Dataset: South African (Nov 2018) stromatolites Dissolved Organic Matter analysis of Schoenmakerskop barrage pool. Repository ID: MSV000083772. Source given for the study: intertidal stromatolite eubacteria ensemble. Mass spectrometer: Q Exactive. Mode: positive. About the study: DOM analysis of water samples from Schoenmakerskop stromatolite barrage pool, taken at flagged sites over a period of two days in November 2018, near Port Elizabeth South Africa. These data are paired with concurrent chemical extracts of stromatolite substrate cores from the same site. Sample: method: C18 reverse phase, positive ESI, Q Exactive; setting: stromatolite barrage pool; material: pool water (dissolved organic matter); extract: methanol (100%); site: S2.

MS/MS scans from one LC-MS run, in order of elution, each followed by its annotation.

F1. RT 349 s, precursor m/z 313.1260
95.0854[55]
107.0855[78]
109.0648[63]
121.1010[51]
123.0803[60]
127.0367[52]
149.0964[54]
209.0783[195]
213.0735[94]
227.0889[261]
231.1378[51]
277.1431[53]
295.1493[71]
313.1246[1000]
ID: C13H22NaO7+; most likely C13H22O7 as [M+Na]+. No structure assigned.
Assigned peaks: 95.0854 C7H11+ | 107.0855 C8H11+ | 109.0648 C7H9O+ | 123.0803 C8H11O+ (C5H11NaO6 lost) | 127.0367 C4H8NaO3+ (C9H14O4 lost) | 149.0964 C10H13O+ (C3H9NaO6 lost) | 209.0783 C9H14NaO4+ (C4H8O3 lost) | 213.0735 C8H14NaO5+ (C5H8O2 lost) | 227.0889 C9H16NaO5+ (C4H6O2 lost) | 313.1246 C13H22NaO7+ precursor

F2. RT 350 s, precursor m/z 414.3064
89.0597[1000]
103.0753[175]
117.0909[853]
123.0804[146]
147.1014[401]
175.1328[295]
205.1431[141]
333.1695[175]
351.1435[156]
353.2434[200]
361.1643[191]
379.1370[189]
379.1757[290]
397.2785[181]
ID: C19H44NO8+; most likely C19H40O8 as [M+NH4]+. No structure assigned.
Structure candidates for C19H40O8 [M+NH4]+, most likely first: 0.05 OCCCOCCCOCCCOCCCOCCCOCCOCCO (in silico) | 0.03 COCC(O)COC(C)COC(C)COC(C)COC(C)COC(C)CO | 0.03 COCCOCCCOCCCOCCCOCCCOCCOCCO (in silico) | 0.89 other
Assigned peaks: 89.0597 C4H9O2+ | 103.0753 C5H11O2+ | 117.0909 C6H13O2+ | 123.0804 C8H11O+ | 147.1014 C7H15O3+ | 175.1328 C9H19O3+ | 205.1431 C10H21O4+ | 397.2785 C19H41O8+ (NH3 lost)

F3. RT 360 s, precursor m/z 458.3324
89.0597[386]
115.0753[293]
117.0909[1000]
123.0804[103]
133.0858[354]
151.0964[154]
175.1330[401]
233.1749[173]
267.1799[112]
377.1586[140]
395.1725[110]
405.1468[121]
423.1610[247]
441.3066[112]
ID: C21H48NO9+; most likely C21H44O9 as [M+NH4]+. No structure assigned.
Structure candidates for C21H44O9 [M+NH4]+, most likely first: 0.04 CC(CO)OCC(C)OCC(C)OCC(C)OCC(C)OCCOCCOCCO (in silico) | 0.03 CC(CO)OCC(C)OCC(C)OCC(C)OCC(C)OCC(C)OCC(O)CO | 0.03 OCCCOCCCOCCCOCCCOCCCOCCCOCC(O)CO (in silico) | 0.90 other
Assigned peaks: 89.0597 C4H9O2+ | 115.0753 C6H11O2+ | 117.0909 C6H13O2+ | 123.0804 C8H11O+ | 133.0858 C6H13O3+ | 151.0964 C6H15O4+ | 175.1330 C9H19O3+ | 233.1749 C12H25O4+ | 267.1799 C12H27O6+ (C9H21NO3 lost) | 441.3066 C21H45O9+ (NH3 lost)

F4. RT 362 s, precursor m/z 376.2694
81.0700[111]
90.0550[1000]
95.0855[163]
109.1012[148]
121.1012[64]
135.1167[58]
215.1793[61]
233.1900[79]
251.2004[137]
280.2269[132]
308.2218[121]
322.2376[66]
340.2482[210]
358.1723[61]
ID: C19H38NO6+; most likely C19H37NO6 as [M+H]+. No structure assigned.
Assigned peaks: 81.0700 C6H9+ | 90.0550 C3H8NO2+ | 95.0855 C7H11+ | 109.1012 C8H13+ | 135.1167 C10H15+ | 215.1793 C16H23+ (C3H15NO6 lost) | 233.1900 C16H25O+ (C3H13NO5 lost) | 251.2004 C16H27O2+ (C3H11NO4 lost) | 280.2269 C17H30NO2+ (C2H8O4 lost) | 308.2218 C18H30NO3+ (CH8O3 lost) | 322.2376 C19H32NO3+ (3 H2O lost) | 340.2482 C19H34NO4+ (2 H2O lost)

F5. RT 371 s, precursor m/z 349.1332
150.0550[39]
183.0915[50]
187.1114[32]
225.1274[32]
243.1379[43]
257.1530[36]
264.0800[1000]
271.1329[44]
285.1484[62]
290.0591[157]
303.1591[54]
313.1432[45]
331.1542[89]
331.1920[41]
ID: Torasemide, Cc1cccc(Nc2ccncc2S(=O)(=O)NC(=O)NC(C)C)c1 or a close isomer (C16H20N4O3S, [M+H]+).
Structure candidates for C16H20N4O3S [M+H]+, most likely first: 0.31 Torasemide, Cc1cccc(Nc2ccncc2S(=O)(=O)NC(=O)NC(C)C)c1 | 0.69 other
Assigned peaks: 264.0800 C12H14N3O2S+ (C4H7NO lost) | 290.0591 C13H12N3O3S+ (C3H9N lost)

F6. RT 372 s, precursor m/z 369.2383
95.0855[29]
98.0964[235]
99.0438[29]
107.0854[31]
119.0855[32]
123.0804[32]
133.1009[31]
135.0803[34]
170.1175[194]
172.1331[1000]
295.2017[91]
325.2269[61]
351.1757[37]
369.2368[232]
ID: Perindopril, CCCC(NC(C)C(=O)N1C(C(=O)O)CC2CCCCC21)C(=O)OCC or a close isomer (C19H32N2O5, [M+H]+). Class: Carboxylic acids and derivatives.
Structure candidates for C19H32N2O5 [M+H]+, most likely first: 0.25 Perindopril, CCCC(NC(C)C(=O)N1C(C(=O)O)CC2CCCCC21)C(=O)OCC | 0.75 other
Assigned peaks: 98.0964 C6H12N+ | 170.1175 C9H16NO2+ (C10H17NO3 lost) | 172.1331 C9H18NO2+ (C10H15NO3 lost) | 295.2017 C16H27N2O3+ (C3H6O2 lost) | 369.2368 C19H33N2O5+ precursor

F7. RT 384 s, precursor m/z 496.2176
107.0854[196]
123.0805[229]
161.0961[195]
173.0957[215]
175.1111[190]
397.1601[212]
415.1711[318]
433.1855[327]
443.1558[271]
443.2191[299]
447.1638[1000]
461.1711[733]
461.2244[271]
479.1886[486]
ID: C24H34NO10+; most likely C24H30O10 as [M+NH4]+. No structure assigned.
Assigned peaks: 107.0854 C8H11+ | 123.0805 C8H11O+ | 161.0961 C11H13O+ | 173.0957 C12H13O+ | 175.1111 C12H15O+ | 433.1855 C23H29O8+ (CH5NO2 lost) | 447.1638 C23H27O9+ (CH7NO lost)

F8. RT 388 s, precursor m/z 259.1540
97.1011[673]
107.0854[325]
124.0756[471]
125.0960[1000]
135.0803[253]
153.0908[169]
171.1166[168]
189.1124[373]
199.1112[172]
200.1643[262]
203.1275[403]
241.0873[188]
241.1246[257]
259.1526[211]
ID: Composition C13H23O5+; not identified further.
Assigned peaks: 97.1011 C7H13+ (C6H10O5 lost) | 107.0854 C8H11+ (C5H12O5 lost) | 125.0960 C8H13O+ (C5H10O4 lost) | 135.0803 C9H11O+ (C4H12O4 lost) | 153.0908 C9H13O2+ (C4H10O3 lost) | 189.1124 C9H17O4+ (C4H6O lost) | 203.1275 C10H19O4+ (C3H4O lost) | 259.1526 C13H23O5+ precursor

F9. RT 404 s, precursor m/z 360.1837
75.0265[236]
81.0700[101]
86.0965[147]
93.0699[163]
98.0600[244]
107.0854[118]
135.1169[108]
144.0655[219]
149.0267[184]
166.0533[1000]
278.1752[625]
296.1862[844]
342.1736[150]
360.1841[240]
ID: Composition C17H30NO5S+; not identified further. Class: Carboxylic acids and derivatives.
Structure candidates for C17H29NO5S [M+H]+, most likely first: 0.13 CCC=CCC1C(O)CCC1CC(=O)NC(CCS(C)=O)C(=O)O (in silico) | 0.87 other
Assigned peaks: 75.0265 C3H7S+ | 81.0700 C6H9+ | 86.0965 C5H12N+ | 93.0699 C7H9+ | 98.0600 C5H8NO+ | 107.0854 C8H11+ | 135.1169 C10H15+ | 144.0655 C6H10NO3+ | 149.0267 C5H9O3S+ | 166.0533 C5H12NO3S+ (C12H18O2 lost) | 278.1752 C16H24NO3+ (CH6O2S lost) | 296.1862 C16H26NO4+ (CH4OS lost) | 342.1736 C17H28NO4S+ (H2O lost) | 360.1841 C17H30NO5S+ precursor

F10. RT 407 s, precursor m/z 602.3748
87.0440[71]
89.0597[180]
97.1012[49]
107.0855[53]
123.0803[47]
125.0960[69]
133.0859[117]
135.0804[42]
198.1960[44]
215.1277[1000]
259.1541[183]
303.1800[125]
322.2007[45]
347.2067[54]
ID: C27H56NO13+; most likely C27H52O13 as [M+NH4]+. No structure assigned.
Structure candidates for C27H52O13 [M+NH4]+, most likely first: 0.15 O=C(O)CCCCCCCC(=O)OCCOCCOCCOCCOCCOCCOCCOCCOCCO (in silico) | 0.07 O=C(CCCCCCCC(=O)OCCOCCOCCOCCOCCO)OCCOCCOCCOCCO (in silico) | 0.78 other
Assigned peaks: 87.0440 C4H7O2+ | 89.0597 C4H9O2+ | 97.1012 C7H13+ | 107.0855 C8H11+ | 123.0803 C8H11O+ | 125.0960 C8H13O+ | 133.0859 C6H13O3+ | 135.0804 C9H11O+ | 215.1277 C11H19O4+ | 259.1541 C13H23O5+ | 303.1800 C15H27O6+ | 322.2007 C18H28NO4+

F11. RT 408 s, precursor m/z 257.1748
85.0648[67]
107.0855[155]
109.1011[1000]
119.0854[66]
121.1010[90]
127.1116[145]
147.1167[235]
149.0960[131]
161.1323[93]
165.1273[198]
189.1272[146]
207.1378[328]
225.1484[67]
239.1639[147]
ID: Level 3: related to the [M+H]+ ion of methyl (2E,6E,10R)-10,11-dihydroxy-3,7,11-trimethyldodeca-2,6-dienoate, COC(=O)C=C(C)CCC=C(C)CCC(O)C(C)(C)O, with -C2H4 (-28.0313 Da). (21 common, 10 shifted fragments) So [M+H]+ of C14H24O4. The scaffold is a hypothesis.
Assigned peaks: 107.0855 C8H11+ (C6H14O4 lost) | 109.1011 C8H13+ (C6H12O4 lost) | 119.0854 C9H11+ (C5H14O4 lost) | 127.1116 C8H15O+ (C6H10O3 lost) | 147.1167 C11H15+ (C3H10O4 lost) | 161.1323 C12H17+ (C2H8O4 lost) | 165.1273 C11H17O+ (C3H8O3 lost) | 189.1272 C13H17O+ (CH8O3 lost) | 207.1378 C13H19O2+ (CH6O2 lost) | 225.1484 C13H21O3+ (CH4O lost) | 239.1639 C14H23O3+ (H2O lost)

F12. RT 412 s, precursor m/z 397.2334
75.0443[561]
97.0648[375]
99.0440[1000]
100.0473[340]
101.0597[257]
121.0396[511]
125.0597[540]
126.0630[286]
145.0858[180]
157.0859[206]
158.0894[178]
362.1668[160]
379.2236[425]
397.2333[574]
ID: Best formula C20H32N2O6 as [M+H]+; not identified further.
Assigned peaks: 75.0443 C3H7O2+ | 97.0648 C6H9O+ | 99.0440 C5H7O2+ | 101.0597 C5H9O2+ | 121.0396 C6H5N2O+ | 125.0597 C7H9O2+ | 145.0858 C7H13O3+ | 157.0859 C8H13O3+ | 379.2236 C20H31N2O5+ (H2O lost) | 397.2333 C20H33N2O6+ precursor

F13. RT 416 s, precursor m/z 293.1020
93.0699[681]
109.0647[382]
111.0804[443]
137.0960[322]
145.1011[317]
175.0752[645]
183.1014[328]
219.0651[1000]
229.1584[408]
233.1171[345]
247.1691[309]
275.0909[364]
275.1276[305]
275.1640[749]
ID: Composition C15H17O6+; not identified further.
Assigned peaks: 93.0699 C7H9+ | 109.0647 C7H9O+ (C8H8O5 lost) | 111.0804 C7H11O+ (C8H6O5 lost) | 137.0960 C9H13O+ (C6H4O5 lost) | 145.1011 C11H13+ (C4H4O6 lost) | 175.0752 C11H11O2+ (C4H6O4 lost) | 219.0651 C12H11O4+ (C3H6O2 lost) | 275.0909 C15H15O5+ (H2O lost)

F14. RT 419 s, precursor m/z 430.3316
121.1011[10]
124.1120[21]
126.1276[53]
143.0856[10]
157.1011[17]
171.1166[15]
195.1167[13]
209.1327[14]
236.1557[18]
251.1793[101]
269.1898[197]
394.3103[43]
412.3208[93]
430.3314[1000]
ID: Composition C27H44NO3+; not identified further. Class: Steroids and steroid derivatives.
Assigned peaks: 124.1120 C8H14N+ | 126.1276 C8H16N+ | 143.0856 C11H11+ | 157.1011 C12H13+ | 171.1166 C13H15+ | 195.1167 C15H15+ | 209.1327 C16H17+ | 269.1898 C19H25O+ (C8H19NO2 lost) | 394.3103 C27H40NO+ (2 H2O lost) | 412.3208 C27H42NO2+ (H2O lost) | 430.3314 C27H44NO3+ precursor

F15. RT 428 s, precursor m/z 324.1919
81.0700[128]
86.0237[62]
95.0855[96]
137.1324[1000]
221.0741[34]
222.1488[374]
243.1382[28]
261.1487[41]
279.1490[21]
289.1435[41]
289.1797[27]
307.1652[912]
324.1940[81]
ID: C16H26N3O4+; most likely C16H22N2O4 as [M+NH4]+. No structure assigned.
Assigned peaks: 81.0700 C6H9+ | 86.0237 C3H4NO2+ | 95.0855 C7H11+ | 137.1324 C10H17+ (C6H9N3O4 lost) | 222.1488 C13H20NO2+ (C3H6N2O2 lost) | 307.1652 C16H23N2O4+ (NH3 lost) | 324.1940 C16H26N3O4+ precursor

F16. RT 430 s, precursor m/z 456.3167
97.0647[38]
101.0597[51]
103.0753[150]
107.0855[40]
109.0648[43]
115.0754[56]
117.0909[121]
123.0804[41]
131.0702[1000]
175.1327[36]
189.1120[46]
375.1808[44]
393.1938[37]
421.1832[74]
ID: C21H46NO9+; most likely C21H42O9 as [M+NH4]+. No structure assigned. Class: Organooxygen compounds.
Structure candidates for C21H42O9 [M+NH4]+, most likely first: 0.19 CC(O)COC(C)COC(C)COC(C)COC(C)COC(C)COC(C)C(=O)O (in silico) | 0.08 CC(O)COC(C)COC(C)COC(C)COC(C)COC(C)COCCC(=O)O | 0.73 other
Assigned peaks: 101.0597 C5H9O2+ | 103.0753 C5H11O2+ | 109.0648 C7H9O+ | 115.0754 C6H11O2+ | 117.0909 C6H13O2+ | 123.0804 C8H11O+ | 131.0702 C6H11O3+ | 189.1120 C9H17O4+

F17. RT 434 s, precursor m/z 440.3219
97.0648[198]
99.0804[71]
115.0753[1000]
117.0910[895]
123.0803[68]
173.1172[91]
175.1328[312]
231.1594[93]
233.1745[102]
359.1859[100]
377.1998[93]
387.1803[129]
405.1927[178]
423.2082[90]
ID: C21H46NO8+; most likely C21H42O8 as [M+NH4]+. No structure assigned. Class: Organooxygen compounds.
Assigned peaks: 97.0648 C6H9O+ | 99.0804 C6H11O+ | 115.0753 C6H11O2+ | 117.0910 C6H13O2+ | 123.0803 C8H11O+ | 173.1172 C9H17O3+ | 175.1328 C9H19O3+ | 231.1594 C12H23O4+ | 233.1745 C12H25O4+

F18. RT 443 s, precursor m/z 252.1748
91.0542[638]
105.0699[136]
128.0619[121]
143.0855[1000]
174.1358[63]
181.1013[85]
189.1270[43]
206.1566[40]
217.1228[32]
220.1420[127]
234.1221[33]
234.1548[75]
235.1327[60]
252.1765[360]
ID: Composition C18H22N+; not identified further.
Assigned peaks: 91.0542 C7H7+ (C11H15N lost) | 105.0699 C8H9+ (C10H13N lost) | 128.0619 C10H8+• | 143.0855 C11H11+ (C7H11N lost) | 181.1013 C14H13+ (C4H9N lost) | 252.1765 C18H22N+ precursor

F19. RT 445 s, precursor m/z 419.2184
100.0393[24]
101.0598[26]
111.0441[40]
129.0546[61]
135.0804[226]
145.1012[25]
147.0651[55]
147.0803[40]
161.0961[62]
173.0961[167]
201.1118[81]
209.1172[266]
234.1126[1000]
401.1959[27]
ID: C22H31N2O6+; most likely C22H27NO6 as [M+NH4]+. No structure assigned. Class: Benzene and substituted derivatives.
Structure candidates for C22H27NO6 [M+NH4]+, most likely first: 0.19 CC(C)(c1ccc(OCC(O)CO)cc1)c1ccc(OCC2CNC(=O)O2)cc1 (in silico) | 0.81 other
Assigned peaks: 129.0546 C6H9O3+ | 135.0804 C9H11O+ | 147.0651 C6H11O4+ | 161.0961 C11H13O+ | 173.0961 C12H13O+ | 201.1118 C10H17O4+ | 209.1172 C12H17O3+ | 234.1126 C13H16NO3+ (C9H15NO3 lost)

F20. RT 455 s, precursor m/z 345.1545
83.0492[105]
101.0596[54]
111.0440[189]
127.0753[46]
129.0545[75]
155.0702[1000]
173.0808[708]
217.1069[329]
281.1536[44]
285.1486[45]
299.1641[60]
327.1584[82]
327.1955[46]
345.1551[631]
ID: Composition C16H25O8+; not identified further.
Assigned peaks: 83.0492 C5H7O+ | 101.0596 C5H9O2+ | 111.0440 C6H7O2+ | 127.0753 C7H11O2+ | 129.0545 C6H9O3+ | 155.0702 C8H11O3+ (C8H14O5 lost) | 173.0808 C8H13O4+ (C8H12O4 lost) | 217.1069 C10H17O5+ (C6H8O3 lost) | 345.1551 C16H25O8+ precursor
